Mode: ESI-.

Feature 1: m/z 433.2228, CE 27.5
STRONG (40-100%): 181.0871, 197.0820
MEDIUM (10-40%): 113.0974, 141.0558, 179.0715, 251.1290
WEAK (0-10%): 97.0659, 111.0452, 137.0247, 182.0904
Fragment formulas: 197.0820 C10H13O4-, 181.0871 C10H13O3-, 179.0715 C10H11O3-, 113.0974 C7H13O-. C24H33O7-; most likely C24H34O7 as [M-H]-. No structure assigned.

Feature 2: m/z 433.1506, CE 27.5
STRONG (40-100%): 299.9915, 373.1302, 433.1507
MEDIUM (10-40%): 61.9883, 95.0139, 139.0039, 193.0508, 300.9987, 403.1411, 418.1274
Assigned ions: 403.1411 C21H23O8-, 373.1302 C20H21O7-, 193.0508 C10H9O4-. Ion formula C22H25O9-; adduct and structure open.

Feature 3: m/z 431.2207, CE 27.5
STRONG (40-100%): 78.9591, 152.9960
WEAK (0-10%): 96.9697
Assigned ions: 152.9960 C3H6O5P-, 96.9697 H2O4P-, 78.9591 O3P-. [M-H]- of LPA 18:3, C21H37O7P.

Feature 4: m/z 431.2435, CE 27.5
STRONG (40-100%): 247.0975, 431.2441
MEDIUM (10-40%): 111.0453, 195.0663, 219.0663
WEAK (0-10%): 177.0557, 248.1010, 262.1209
Fragment formulas: 247.0975 C14H15O4-, 219.0663 C12H11O4-, 195.0663 C10H11O4-, 111.0453 C6H7O2-. C25H35O6-; most likely C25H36O6 as [M-H]-. No structure assigned.

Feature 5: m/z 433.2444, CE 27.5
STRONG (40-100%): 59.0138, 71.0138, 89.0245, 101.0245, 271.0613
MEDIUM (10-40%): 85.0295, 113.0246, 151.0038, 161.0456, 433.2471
Main product ions: 71.0138 C3H3O2-, 59.0138 C2H3O2-. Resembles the [M-H]- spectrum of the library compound (CC(O)C=CC1C(C)C(OC2OC(CO)C(O)C(O)C2O)C(O)CC1(C)C, m/z 389.2181); the precursor differs by +C2H4O. Ion C21H37O9-, neutral C21H38O9. The formula is firmer than the structure.

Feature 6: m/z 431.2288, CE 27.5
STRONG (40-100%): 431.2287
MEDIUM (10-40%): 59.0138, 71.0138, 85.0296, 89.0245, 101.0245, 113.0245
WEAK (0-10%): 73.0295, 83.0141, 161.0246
Main product ions: 71.0138 C3H3O2-, 59.0138 C2H3O2-. C21H35O9-; most likely C21H36O9 as [M-H]-. No structure assigned.

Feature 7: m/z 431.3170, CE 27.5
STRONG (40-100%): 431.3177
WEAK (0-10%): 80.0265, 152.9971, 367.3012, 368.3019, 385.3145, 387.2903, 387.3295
Main product ions: 387.2903 C25H39O3-, 367.3012 C26H39O-. Ion formula C27H43O4-; adduct and structure open. Class: Steroids and steroid derivatives.

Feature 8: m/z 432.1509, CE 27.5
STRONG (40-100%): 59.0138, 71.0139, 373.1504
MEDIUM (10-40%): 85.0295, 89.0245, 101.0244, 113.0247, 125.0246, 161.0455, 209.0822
Fragments: 373.1504 C17H25O9-, 161.0455 C6H9O5-, 101.0244 C4H5O3-, 89.0245 C3H5O3-, 71.0139 C3H3O2-, 59.0138 C2H3O2-. Best ion formula, uncertain: C18H26NO11-.

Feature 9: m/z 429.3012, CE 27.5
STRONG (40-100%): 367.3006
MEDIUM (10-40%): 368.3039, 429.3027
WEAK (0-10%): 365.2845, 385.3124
Fragments: 385.3124 C26H41O2-, 367.3006 C26H39O-. Ion formula C27H41O4-; adduct and structure open. Class: Steroids and steroid derivatives.

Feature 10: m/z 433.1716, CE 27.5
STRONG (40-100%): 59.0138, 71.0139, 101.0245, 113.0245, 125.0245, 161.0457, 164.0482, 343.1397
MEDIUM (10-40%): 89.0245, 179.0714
Peaks explained: 343.1397 C16H23O8-, 71.0139 C3H3O2-, 59.0138 C2H3O2-. Ion formula C19H29O11-; adduct and structure open.

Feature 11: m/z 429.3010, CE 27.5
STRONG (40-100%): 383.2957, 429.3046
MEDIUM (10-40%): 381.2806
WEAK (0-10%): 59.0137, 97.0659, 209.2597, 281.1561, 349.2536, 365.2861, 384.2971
No annotation.

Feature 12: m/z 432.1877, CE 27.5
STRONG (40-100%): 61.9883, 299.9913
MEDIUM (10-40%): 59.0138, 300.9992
Unassigned.

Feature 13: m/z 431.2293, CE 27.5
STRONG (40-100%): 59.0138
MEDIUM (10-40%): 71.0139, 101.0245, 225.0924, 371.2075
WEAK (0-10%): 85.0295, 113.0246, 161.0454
Assigned ions: 371.2075 C19H31O7-, 59.0138 C2H3O2-. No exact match. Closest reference: 3,5,5-Trimethyl-4-[3-(beta-D-glucopyranosyloxy)butyl]-2-cyclohexene-1-one, CC1=CC(=O)CC(C)(C)C1CCC(C)OC1OC(CO)C(O)C(O)C1O ([M+HCOO]- 417.2130), shifted by +14.0157 (+CH2). So [M+HCOO]- of C20H34O7. Reads as one more CH2 (methylated form or homolog). Treat the relationship as a lead only.

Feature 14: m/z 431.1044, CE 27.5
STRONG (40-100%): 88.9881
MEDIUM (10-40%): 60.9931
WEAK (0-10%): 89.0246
Fragment formulas: 89.0246 C3H5O3-, 88.9881 C2HO4-, 60.9931 CHO3-. Precursor ion composition C14H23O15-; no structure assigned.

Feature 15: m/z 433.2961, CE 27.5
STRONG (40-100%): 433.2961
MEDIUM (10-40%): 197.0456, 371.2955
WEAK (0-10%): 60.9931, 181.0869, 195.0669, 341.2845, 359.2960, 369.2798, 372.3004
Assigned ions: 371.2955 C25H39O2-, 369.2798 C25H37O2-, 197.0456 C9H9O5-. C26H41O5-; most likely C26H42O5 as [M-H]-. No structure assigned.
Chance of each structure for C26H42O5 [M-H]-: CC1OC(=O)C2C1C(O)CC1C3(C)CCC4C(C)(C)CCCC4(CO)C3CC(O)C21C, p=0.06 | CC(CCO)C1CCC2(C)C3C(O)CC4C(C)(C(=O)O)C(O)CCC45CC35CCC12C, p=0.04 | none of these, p=0.90

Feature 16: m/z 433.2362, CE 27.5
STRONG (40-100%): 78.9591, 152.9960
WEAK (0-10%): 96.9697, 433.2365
Fragments: 152.9960 C3H6O5P-, 96.9697 H2O4P-, 78.9591 O3P-. C21H38O7P-; most likely C21H39O7P as [M-H]-. No structure assigned. Class: Glycerophospholipids.

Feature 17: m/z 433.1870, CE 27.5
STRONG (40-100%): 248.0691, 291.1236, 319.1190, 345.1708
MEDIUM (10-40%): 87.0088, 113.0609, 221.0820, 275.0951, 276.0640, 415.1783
Main product ions: 345.1708 C20H25O5-, 319.1190 C17H19O6-. C23H29O8-; most likely C23H30O8 as [M-H]-. No structure assigned.

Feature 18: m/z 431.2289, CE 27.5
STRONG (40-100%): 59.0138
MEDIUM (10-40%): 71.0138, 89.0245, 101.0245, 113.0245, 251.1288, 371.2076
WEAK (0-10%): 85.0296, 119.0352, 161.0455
Peaks explained: 251.1288 C14H19O4-, 71.0138 C3H3O2-, 59.0138 C2H3O2-. Ion formula C21H35O9-; adduct and structure open.

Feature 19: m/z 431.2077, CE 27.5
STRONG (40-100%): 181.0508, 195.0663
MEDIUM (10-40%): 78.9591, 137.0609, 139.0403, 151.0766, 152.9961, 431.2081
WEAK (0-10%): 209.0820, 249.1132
Assigned ions: 249.1132 C14H17O4-, 195.0663 C10H11O4-, 181.0508 C9H9O4-, 151.0766 C9H11O2-, 139.0403 C7H7O3-, 137.0609 C8H9O2-. C24H31O7-; most likely C24H32O7 as [M-H]-. No structure assigned.

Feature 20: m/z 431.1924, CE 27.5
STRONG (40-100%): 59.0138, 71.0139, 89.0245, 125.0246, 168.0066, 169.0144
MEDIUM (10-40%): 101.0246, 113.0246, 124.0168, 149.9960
Fragments: 169.0144 C7H5O5-, 125.0246 C6H5O3-, 59.0138 C2H3O2-. C20H31O10-; most likely C19H30O8 as [M+HCOO]-. No structure assigned.

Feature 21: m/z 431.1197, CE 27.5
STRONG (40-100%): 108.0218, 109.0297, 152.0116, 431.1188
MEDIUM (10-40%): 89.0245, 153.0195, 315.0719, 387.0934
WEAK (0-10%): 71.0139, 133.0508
Main product ions: 153.0195 C7H5O4-, 109.0297 C6H5O2-. C18H23O12-; most likely C18H24O12 as [M-H]-. No structure assigned. Class: Organooxygen compounds.

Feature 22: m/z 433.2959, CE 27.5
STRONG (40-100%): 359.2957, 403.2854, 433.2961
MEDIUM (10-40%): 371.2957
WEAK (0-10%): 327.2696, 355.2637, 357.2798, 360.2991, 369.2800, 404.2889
Assigned ions: 403.2854 C25H39O4-, 371.2957 C25H39O2-, 359.2957 C24H39O2-. C26H41O5-; most likely C26H42O5 as [M-H]-. No structure assigned.

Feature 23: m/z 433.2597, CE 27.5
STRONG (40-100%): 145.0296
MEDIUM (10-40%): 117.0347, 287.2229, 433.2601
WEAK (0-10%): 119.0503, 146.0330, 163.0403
Main product ions: 287.2229 C16H31O4-, 145.0296 C9H5O2-, 117.0347 C8H5O-. C25H37O6-; most likely C25H38O6 as [M-H]-. No structure assigned.
Chance of each structure for C25H38O6 [M-H]-: O=C(O)CCCCCCCC(O)CCCCCCCOC(=O)C=Cc1ccc(O)cc1 (in silico), p=0.04 | O=C(O)CCCCCCCCC(O)CCCCCCOC(=O)C=Cc1ccc(O)cc1 (in silico), p=0.04 | O=C(O)CCCCCCCCC(CCCCCCO)OC(=O)C=Cc1ccc(O)cc1 (in silico), p=0.03 | none of these, p=0.89

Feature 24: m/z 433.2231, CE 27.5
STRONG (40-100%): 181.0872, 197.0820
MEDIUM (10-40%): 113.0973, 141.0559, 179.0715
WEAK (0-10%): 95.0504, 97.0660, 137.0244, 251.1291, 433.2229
Fragments: 197.0820 C10H13O4-, 181.0872 C10H13O3-. C24H33O7-; most likely C24H34O7 as [M-H]-. No structure assigned.

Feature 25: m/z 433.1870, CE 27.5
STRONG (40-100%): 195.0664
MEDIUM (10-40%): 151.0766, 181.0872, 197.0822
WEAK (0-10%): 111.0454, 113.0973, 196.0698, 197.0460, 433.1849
Main product ions: 195.0664 C10H11O4-, 181.0872 C10H13O3-. C23H29O8-; most likely C23H30O8 as [M-H]-. No structure assigned.

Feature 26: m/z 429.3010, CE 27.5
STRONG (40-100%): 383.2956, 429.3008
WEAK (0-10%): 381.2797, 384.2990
Fragments: 383.2956 C26H39O2-, 381.2797 C26H37O2-. Ion formula C27H41O4-; adduct and structure open.

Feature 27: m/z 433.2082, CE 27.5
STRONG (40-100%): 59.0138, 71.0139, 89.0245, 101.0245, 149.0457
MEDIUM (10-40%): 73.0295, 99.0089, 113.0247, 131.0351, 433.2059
Main product ions: 89.0245 C3H5O3-, 71.0139 C3H3O2-, 59.0138 C2H3O2-. C20H33O10-; most likely C20H34O10 as [M-H]-. No structure assigned.

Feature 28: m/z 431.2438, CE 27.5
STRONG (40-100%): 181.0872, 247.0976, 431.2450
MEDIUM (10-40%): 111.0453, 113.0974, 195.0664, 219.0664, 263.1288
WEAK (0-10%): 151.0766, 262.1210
Main product ions: 263.1288 C15H19O4-, 247.0976 C14H15O4-, 195.0664 C10H11O4-, 181.0872 C10H13O3-. C25H35O6-; most likely C25H36O6 as [M-H]-. No structure assigned.

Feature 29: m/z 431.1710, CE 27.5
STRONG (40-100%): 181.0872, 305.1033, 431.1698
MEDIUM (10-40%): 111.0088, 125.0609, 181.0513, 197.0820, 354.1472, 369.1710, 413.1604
Fragments: 413.1604 C23H25O7-, 305.1033 C16H17O6-, 197.0820 C10H13O4-, 181.0872 C10H13O3-. C23H27O8-; most likely C23H28O8 as [M-H]-. No structure assigned.

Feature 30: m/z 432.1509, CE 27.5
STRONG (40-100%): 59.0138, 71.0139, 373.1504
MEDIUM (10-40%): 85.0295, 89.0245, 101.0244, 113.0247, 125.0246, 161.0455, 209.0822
Main product ions: 373.1504 C17H25O9-, 89.0245 C3H5O3-, 71.0139 C3H3O2-, 59.0138 C2H3O2-. Best ion formula, uncertain: C18H26NO11-.

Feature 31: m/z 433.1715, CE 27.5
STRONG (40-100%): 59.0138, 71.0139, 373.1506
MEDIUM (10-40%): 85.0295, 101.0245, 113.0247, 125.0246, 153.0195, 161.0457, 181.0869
Fragments: 373.1506 C17H25O9-, 181.0869 C10H13O3-, 161.0457 C6H9O5-, 101.0245 C4H5O3-, 71.0139 C3H3O2-, 59.0138 C2H3O2-. Ion formula C19H29O11-; adduct and structure open.

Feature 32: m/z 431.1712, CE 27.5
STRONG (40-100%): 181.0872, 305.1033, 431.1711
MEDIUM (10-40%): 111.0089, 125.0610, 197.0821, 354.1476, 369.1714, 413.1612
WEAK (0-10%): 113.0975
Assigned ions: 413.1612 C23H25O7-, 305.1033 C16H17O6-, 197.0821 C10H13O4-, 181.0872 C10H13O3-. C23H27O8-; most likely C23H28O8 as [M-H]-. No structure assigned.

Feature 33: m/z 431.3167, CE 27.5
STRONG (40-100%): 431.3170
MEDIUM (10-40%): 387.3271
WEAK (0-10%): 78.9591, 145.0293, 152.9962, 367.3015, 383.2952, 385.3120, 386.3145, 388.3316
Main product ions: 387.3271 C26H43O2-, 385.3120 C26H41O2-, 383.2952 C26H39O2-. Ion formula C27H43O4-; adduct and structure open.

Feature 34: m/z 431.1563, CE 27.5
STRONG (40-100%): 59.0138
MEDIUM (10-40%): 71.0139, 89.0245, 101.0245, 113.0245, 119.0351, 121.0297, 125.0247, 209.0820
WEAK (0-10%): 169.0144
Fragment formulas: 125.0247 C6H5O3-, 113.0245 C5H5O3-, 101.0245 C4H5O3-, 89.0245 C3H5O3-, 71.0139 C3H3O2-, 59.0138 C2H3O2-. Ion formula C19H27O11-; adduct and structure open.

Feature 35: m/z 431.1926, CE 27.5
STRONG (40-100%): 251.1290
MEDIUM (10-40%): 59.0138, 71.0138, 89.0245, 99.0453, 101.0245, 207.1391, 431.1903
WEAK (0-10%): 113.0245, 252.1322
Fragments: 251.1290 C14H19O4-, 59.0138 C2H3O2-. Level 3: related to the [M-H]- ion of 12:4+3O fatty acyl hexoside, O=C(O)CC1CCC(=O)C1CC=CCCOC1OC(CO)C(O)C(O)C1O, with +C2H4O (+44.0262 Da). Formula C20H32O10, [M-H]-. Treat the relationship as a lead only.

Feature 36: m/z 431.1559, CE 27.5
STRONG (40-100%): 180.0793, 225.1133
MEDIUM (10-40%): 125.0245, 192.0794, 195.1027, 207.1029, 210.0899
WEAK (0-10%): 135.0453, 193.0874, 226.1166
Fragment formulas: 225.1133 C12H17O4-, 207.1029 C12H15O3-, 195.1027 C11H15O3-. C19H27O11-; most likely C19H28O11 as [M-H]-. No structure assigned.

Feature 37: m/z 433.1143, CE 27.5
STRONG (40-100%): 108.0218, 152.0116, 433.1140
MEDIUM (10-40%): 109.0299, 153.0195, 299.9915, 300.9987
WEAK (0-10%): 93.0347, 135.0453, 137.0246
Assigned ions: 153.0195 C7H5O4-, 109.0299 C6H5O2-. C21H21O10-; most likely C21H22O10 as [M-H]-. No structure assigned. Class: Organooxygen compounds.

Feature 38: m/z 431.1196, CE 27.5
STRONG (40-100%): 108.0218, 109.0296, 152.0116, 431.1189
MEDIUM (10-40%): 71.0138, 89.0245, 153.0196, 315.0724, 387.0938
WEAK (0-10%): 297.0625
Main product ions: 387.0938 C16H19O11-, 315.0724 C13H15O9-, 153.0196 C7H5O4-, 109.0296 C6H5O2-, 89.0245 C3H5O3-, 71.0138 C3H3O2-. C18H23O12-; most likely C18H24O12 as [M-H]-. No structure assigned. Class: Organooxygen compounds.

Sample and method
Organism listed for the study: Callistemon rigidus
Instrument: Q Exactive
Title: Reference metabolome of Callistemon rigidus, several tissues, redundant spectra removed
